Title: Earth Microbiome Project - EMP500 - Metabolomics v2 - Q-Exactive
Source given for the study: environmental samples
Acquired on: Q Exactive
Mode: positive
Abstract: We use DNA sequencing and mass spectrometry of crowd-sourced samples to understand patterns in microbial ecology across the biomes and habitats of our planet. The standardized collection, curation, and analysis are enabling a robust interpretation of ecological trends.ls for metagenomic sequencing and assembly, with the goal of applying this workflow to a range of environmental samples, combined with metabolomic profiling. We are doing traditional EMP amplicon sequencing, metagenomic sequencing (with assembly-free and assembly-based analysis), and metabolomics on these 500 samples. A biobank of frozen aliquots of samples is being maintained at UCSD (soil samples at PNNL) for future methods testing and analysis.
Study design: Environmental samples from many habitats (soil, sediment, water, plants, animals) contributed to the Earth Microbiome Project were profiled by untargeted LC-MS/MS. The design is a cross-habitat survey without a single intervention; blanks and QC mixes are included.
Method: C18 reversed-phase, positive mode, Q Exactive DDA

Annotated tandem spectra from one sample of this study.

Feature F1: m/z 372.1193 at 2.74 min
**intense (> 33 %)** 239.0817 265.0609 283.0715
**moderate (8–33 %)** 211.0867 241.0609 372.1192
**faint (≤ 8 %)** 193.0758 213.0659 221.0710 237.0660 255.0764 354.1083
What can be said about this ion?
Ion C18H18N3O6+, likely [M+H]+ of C18H17N3O6; structure open. Confidence 0.99.
Fragment ions: 372.1192 = precursor | 283.0715 = C15H11N2O4+ | 265.0609 = C15H9N2O3+ | 241.0609 = C13H9N2O3+ | 239.0817 = C14H11N2O2+ | 237.0660 = C14H9N2O2+ | 221.0710 = C14H9N2O+ | 213.0659 = C12H9N2O2+ | 211.0867 = C13H11N2O+
Structure candidates for C18H17N3O6 [M+H]+, most likely first: CC(NC(=O)CC(O)c1nc(C(=O)O)cc2c1[nH]c1ccccc12)C(=O)O (in silico) (18%) | not listed (82%)

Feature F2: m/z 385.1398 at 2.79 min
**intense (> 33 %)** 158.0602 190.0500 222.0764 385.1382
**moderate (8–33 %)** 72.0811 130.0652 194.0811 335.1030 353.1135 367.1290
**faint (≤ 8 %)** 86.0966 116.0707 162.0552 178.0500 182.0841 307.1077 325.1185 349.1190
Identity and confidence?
Ion C20H21N2O6+, likely [M+H]+ of C20H20N2O6; structure open. Confidence 0.83.
Fragment ions: 385.1382 = precursor | 367.1290 = C20H19N2O5+ | 353.1135 = C19H17N2O5+ | 349.1190 = C20H17N2O4+ | 335.1030 = C19H15N2O4+ | 325.1185 = C18H17N2O4+ | 307.1077 = C18H15N2O3+ | 222.0764 = C11H12NO4+ | 194.0811 = C10H12NO3+ | 190.0500 = C10H8NO3+ | 178.0500 = C9H8NO3+ | 162.0552 = C9H8NO2+ | 158.0602 = C10H8NO+ | 130.0652 = C9H8N+ | 116.0707 = C5H10NO2+ | 86.0966 = C5H12N+ | 72.0811 = C4H10N+

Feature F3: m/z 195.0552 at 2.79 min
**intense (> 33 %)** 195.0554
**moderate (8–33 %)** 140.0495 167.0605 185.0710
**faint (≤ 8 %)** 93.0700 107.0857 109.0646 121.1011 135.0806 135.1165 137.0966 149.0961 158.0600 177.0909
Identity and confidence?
Ion formula C12H7N2O+; adduct and structure open. This ion alone may not settle the call. Confidence 0.93.
Fragment ions: 195.0554 = precursor | 167.0605 = C11H7N2+ | 140.0495 = C10H6N+

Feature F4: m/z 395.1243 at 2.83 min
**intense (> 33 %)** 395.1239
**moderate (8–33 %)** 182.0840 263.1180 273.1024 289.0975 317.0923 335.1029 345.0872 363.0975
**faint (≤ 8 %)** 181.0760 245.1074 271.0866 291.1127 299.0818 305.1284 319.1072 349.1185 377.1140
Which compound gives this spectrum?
Ion C21H19N2O6+, likely [M+H]+ of C21H18N2O6; structure open. Confidence 0.95.
Fragment ions: 395.1239 = precursor | 377.1140 = C21H17N2O5+ | 363.0975 = C20H15N2O5+ | 349.1185 = C20H17N2O4+ | 345.0872 = C20H13N2O4+ | 335.1029 = C19H15N2O4+ | 319.1072 = C19H15N2O3+ | 317.0923 = C19H13N2O3+ | 305.1284 = C19H17N2O2+ | 299.0818 = C19H11N2O2+ | 291.1127 = C18H15N2O2+ | 289.0975 = C18H13N2O2+ | 273.1024 = C18H13N2O+ | 271.0866 = C18H11N2O+ | 263.1180 = C17H15N2O+ | 245.1074 = C17H13N2+ | 182.0840 = C12H10N2+• | 181.0760 = C12H9N2+

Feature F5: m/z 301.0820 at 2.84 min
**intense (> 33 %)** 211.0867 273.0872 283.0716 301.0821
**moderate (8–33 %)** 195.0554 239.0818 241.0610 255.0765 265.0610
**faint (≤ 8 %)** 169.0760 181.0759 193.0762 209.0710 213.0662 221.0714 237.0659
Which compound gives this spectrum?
Ion formula C15H13N2O5+; adduct and structure open. Class: Harmala alkaloids. Confidence 1.00.
Fragment ions: 301.0821 = precursor | 283.0716 = C15H11N2O4+ | 273.0872 = C14H13N2O4+ | 265.0610 = C15H9N2O3+ | 255.0765 = C14H11N2O3+ | 241.0610 = C13H9N2O3+ | 239.0818 = C14H11N2O2+ | 237.0659 = C14H9N2O2+ | 221.0714 = C14H9N2O+ | 213.0662 = C12H9N2O2+ | 211.0867 = C13H11N2O+ | 209.0710 = C13H9N2O+ | 195.0554 = C12H7N2O+ | 169.0760 = C11H9N2+

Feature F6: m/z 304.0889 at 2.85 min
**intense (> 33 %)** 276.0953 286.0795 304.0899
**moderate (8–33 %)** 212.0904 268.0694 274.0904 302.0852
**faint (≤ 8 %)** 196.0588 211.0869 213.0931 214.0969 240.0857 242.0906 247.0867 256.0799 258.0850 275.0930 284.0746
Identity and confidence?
Unknown.

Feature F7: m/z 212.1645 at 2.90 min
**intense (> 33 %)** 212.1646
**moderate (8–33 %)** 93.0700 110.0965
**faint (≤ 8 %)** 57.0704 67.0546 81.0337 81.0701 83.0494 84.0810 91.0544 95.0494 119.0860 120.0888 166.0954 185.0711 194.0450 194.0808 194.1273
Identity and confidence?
Ion C12H22NO2+, likely [M+H]+ of C12H21NO2; structure open. Class: Tropane alkaloids. Confidence 0.91.
Fragment ions: 212.1646 = precursor | 110.0965 = C7H12N+ | 95.0494 = C6H7O+ | 93.0700 = C7H9+ | 91.0544 = C7H7+ | 67.0546 = C5H7+ | 57.0704 = C4H9+

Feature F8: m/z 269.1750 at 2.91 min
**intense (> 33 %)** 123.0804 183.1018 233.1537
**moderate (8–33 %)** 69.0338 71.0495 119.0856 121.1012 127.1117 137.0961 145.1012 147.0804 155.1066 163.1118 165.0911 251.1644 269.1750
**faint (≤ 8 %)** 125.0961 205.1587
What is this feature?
Ion formula C15H25O4+; adduct and structure open. Confidence 1.00.
Fragment ions: 269.1750 = precursor | 251.1644 = C15H23O3+ | 233.1537 = C15H21O2+ | 205.1587 = C14H21O+ | 183.1018 = C10H15O3+ | 165.0911 = C10H13O2+ | 163.1118 = C11H15O+ | 155.1066 = C9H15O2+ | 147.0804 = C10H11O+ | 137.0961 = C9H13O+ | 127.1117 = C8H15O+ | 125.0961 = C8H13O+ | 123.0804 = C8H11O+ | 119.0856 = C9H11+ | 71.0495 = C4H7O+ | 69.0338 = C4H5O+

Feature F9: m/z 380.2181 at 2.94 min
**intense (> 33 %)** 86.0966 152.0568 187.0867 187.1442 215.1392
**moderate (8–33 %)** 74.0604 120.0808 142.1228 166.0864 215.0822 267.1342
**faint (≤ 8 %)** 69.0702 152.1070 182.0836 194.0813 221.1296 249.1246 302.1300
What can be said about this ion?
Ion C19H30N3O5+, likely [M+H]+ of C19H29N3O5; structure open. Class: Polypeptides. Confidence 0.98.
Fragment ions: 267.1342 = C13H19N2O4+ | 215.1392 = C10H19N2O3+ | 194.0813 = C10H12NO3+ | 187.1442 = C9H19N2O2+ | 187.0867 = C11H11N2O+ | 166.0864 = C9H12NO2+ | 152.1070 = C9H14NO+ | 142.1228 = C8H16NO+ | 120.0808 = C8H10N+ | 86.0966 = C5H12N+ | 74.0604 = C3H8NO+ | 69.0702 = C5H9+
Structure candidates for C19H29N3O5 [M+H]+, most likely first: Ile-Thr-Phe, CCC(C)C(N)C(=O)NC(C(=O)NC(Cc1ccccc1)C(=O)O)C(C)O (49%) | not listed (51%)

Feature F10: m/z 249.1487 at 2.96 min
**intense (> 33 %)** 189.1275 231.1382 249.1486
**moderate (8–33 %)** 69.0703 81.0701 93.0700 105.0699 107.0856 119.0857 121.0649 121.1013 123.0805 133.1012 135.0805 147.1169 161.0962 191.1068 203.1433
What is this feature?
Ion formula C15H21O3+; adduct and structure open. Confidence 1.00.
Fragment ions: 249.1486 = precursor | 231.1382 = C15H19O2+ | 203.1433 = C14H19O+ | 191.1068 = C12H15O2+ | 189.1275 = C13H17O+ | 161.0962 = C11H13O+ | 135.0805 = C9H11O+ | 123.0805 = C8H11O+ | 121.0649 = C8H9O+ | 119.0857 = C9H11+ | 107.0856 = C8H11+ | 105.0699 = C8H9+ | 93.0700 = C7H9+ | 81.0701 = C6H9+ | 69.0703 = C5H9+

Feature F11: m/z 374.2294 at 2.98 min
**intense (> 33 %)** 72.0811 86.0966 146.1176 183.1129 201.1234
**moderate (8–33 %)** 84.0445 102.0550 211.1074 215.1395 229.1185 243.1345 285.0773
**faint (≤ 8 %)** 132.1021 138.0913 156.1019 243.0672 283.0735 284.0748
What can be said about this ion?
Ion C17H32N3O6+, likely [M+H]+ of C17H31N3O6; structure open. Class: Polypeptides. Confidence 0.99.
Fragment ions: 243.1345 = C11H19N2O4+ | 229.1185 = C10H17N2O4+ | 215.1395 = C10H19N2O3+ | 211.1074 = C10H15N2O3+ | 201.1234 = C9H17N2O3+ | 183.1129 = C9H15N2O2+ | 156.1019 = C8H14NO2+ | 146.1176 = C7H16NO2+ | 138.0913 = C8H12NO+ | 132.1021 = C6H14NO2+ | 102.0550 = C4H8NO2+ | 86.0966 = C5H12N+ | 84.0445 = C4H6NO+ | 72.0811 = C4H10N+

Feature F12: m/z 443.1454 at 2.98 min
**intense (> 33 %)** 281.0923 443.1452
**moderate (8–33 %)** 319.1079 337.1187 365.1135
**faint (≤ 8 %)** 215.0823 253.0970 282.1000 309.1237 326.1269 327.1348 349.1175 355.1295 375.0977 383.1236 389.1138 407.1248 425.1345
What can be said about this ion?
Ion C22H23N2O8+, likely [M+H]+ of C22H22N2O8; structure open. Confidence 0.82.
Fragment ions: 443.1452 = precursor | 425.1345 = C22H21N2O7+ | 407.1248 = C22H19N2O6+ | 389.1138 = C22H17N2O5+ | 383.1236 = C20H19N2O6+ | 375.0977 = C21H15N2O5+ | 365.1135 = C20H17N2O5+ | 355.1295 = C19H19N2O5+ | 337.1187 = C19H17N2O4+ | 327.1348 = C18H19N2O4+ | 319.1079 = C19H15N2O3+ | 309.1237 = C18H17N2O3+ | 281.0923 = C16H13N2O3+ | 253.0970 = C15H13N2O2+
Structure candidates for C22H22N2O8 [M+H]+, most likely first: COC(=O)C1(O)C(=O)C23C(O)CC14Nc1c(ccc5c1OCO5)C41CCN(CC4OC42)C31 (in silico) (14%) | COC(=O)C1(O)C(=O)C23CC(O)C14Nc1c(ccc5c1OCO5)C41CCN(CC4OC42)C31 (in silico) (4%) | COC(=O)C1(O)C(=O)C23CCC14Nc1c(cc(O)c5c1OCO5)C41CCN(CC4OC42)C31 (in silico) (3%) | not listed (79%)
